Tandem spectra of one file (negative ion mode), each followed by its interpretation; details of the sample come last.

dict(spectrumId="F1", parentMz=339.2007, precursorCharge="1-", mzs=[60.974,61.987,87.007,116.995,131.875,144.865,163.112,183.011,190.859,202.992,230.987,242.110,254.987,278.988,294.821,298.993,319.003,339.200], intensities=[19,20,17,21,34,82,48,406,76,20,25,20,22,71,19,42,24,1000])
Likely formula C19H32O3S ([M-H]-, ion C19H31O3S-). Class: Benzene and substituted derivatives. Confidence 0.90. Retention time: 16.9 min. Collision energy 40.
Chance of each structure for C19H32O3S [M-H]-: 4-tridecan-3-ylbenzenesulfonic acid, CCCCCCCCCCC(CC)c1ccc(S(=O)(=O)O)cc1, p=7%; 4-tridecan-5-ylbenzenesulfonic acid, CCCCCCCCC(CCCC)c1ccc(S(=O)(=O)O)cc1, p=5%; 4-tridecan-7-ylbenzenesulfonic acid, CCCCCCC(CCCCCC)c1ccc(S(=O)(=O)O)cc1, p=3%; something else, p=85%
Peak assignments: m/z 339.200 C19H31O3S- (precursor); m/z 183.011 C8H7O3S-; m/z 163.112 C11H15O-

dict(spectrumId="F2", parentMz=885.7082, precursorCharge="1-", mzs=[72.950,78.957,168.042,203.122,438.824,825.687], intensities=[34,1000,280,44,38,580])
Level 3: SM 44:2;O2 | C49H97N2O6P | [M+HCOO]-. Sum composition; the individual chains are not resolved. Retention time: 14.1 min. Collision energy 40.
Peak assignments: m/z 825.687 C48H94N2O6P- loss of C2H4O2; m/z 168.042 C4H11NO4P-

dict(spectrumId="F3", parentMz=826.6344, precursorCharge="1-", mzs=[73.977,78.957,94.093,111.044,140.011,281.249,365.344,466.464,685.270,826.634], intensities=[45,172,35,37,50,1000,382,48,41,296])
Head-group and chain ions give phosphatidylethanolamine: PE 18:1_24:1, C47H90NO8P, [M-H]-. Double-bond positions are not determined. Retention time: 14.2 min. Collision energy 40.
Peak assignments: m/z 826.634 C47H89NO8P- (precursor); m/z 281.249 C18H33O2-; m/z 140.011 C2H7NO4P-

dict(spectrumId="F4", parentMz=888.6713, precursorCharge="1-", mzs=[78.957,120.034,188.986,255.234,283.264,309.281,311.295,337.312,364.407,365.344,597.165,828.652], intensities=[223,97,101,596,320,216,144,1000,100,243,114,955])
PC 40:1, C48H94NO8P, [M+HCOO]-; phosphatidylcholine by its class-specific fragments. Retention time: 14.1 min. Collision energy 40.
Peak assignments: m/z 311.295 C20H39O2-; m/z 283.264 C18H35O2-

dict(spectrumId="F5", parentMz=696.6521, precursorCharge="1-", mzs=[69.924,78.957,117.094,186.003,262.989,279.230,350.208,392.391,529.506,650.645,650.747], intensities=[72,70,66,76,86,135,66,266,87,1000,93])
The ion is C43H86NO5-. Class: Sphingolipids. Confidence 1.00. Retention time: 15.0 min. Collision energy 40.
Peak assignments: m/z 650.645 C42H84NO3- loss of CH2O2; m/z 392.391 C26H50NO-

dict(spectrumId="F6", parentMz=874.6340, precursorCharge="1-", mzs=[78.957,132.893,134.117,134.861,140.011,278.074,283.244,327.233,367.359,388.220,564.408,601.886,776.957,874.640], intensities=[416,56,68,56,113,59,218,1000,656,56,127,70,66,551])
Lipid: PE 22:6_24:0 (C51H90NO8P, [M-H]-). Retention time: 14.1 min. Collision energy 40.
Peak assignments: m/z 874.640 C51H89NO8P- (precursor); m/z 367.359 C24H47O2-; m/z 327.233 C22H31O2-; m/z 283.244 C21H31-; m/z 140.011 C2H7NO4P-

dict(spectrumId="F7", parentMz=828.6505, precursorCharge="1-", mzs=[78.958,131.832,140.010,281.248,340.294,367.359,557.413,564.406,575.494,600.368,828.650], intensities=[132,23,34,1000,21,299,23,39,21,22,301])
Fragments are those of a phosphatidylethanolamine. Mass fits PE 18:1_24:0, C47H92NO8P, as [M-H]-. Retention time: 14.8 min. Collision energy 40.
Peak assignments: m/z 828.650 C47H91NO8P- (precursor); m/z 281.248 C18H33O2-

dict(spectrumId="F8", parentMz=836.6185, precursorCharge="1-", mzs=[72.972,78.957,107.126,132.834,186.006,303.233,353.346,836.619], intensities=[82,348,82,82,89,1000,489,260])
Likely formula C48H88NO8P ([M-H]-, ion C48H87NO8P-). Class: Glycerophospholipids. Confidence 0.92. Retention time: 14.0 min. Collision energy 40.
Peak assignments: m/z 836.619 C48H87NO8P- (precursor); m/z 303.233 C20H31O2-

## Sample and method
Organism: Mus musculus
Instrument: Thermo Q Exactive Plus Orbitrap
Sample: genotype: Fgf21 floxed control (wild type); material: heart; method: negative ion mode, reversed phase C18; time: 3 days post-surgery; treatment: transverse aortic constriction; timepoint: 3 Days
Study: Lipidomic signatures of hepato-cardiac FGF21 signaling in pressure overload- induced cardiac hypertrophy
